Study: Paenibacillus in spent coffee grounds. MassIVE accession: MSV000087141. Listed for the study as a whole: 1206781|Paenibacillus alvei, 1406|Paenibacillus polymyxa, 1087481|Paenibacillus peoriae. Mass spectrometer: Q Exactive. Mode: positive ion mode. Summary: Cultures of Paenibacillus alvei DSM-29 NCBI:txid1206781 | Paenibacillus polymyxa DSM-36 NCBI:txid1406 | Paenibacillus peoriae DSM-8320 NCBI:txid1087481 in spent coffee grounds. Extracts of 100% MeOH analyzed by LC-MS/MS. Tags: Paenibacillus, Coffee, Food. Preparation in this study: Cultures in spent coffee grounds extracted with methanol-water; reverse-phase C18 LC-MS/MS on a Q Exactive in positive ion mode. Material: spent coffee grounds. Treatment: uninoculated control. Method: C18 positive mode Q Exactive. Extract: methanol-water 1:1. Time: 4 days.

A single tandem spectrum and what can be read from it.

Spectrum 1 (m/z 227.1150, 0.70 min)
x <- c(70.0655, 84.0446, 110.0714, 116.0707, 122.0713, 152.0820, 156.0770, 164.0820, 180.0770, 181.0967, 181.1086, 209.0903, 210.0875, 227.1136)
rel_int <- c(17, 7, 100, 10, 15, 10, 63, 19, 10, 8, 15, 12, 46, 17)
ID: Level 2: Carnosine | C9H14N4O3 | [M+H]+ | C(N)CC(=O)NC(Cc1c[nH]cn1)C(=O)O. Compound class: Peptidomimetics.
Annotated peaks: 110.0714 C5H8N3+ histidine immonium; 122.0713 C6H8N3+; 152.0820 C7H10N3O+; 156.0770 C6H10N3O2+; 164.0820 C8H10N3O+; 180.0770 C8H10N3O2+; 181.1086 C8H13N4O+; 210.0875 C9H12N3O3+; 227.1136 C9H15N4O3+ (precursor)
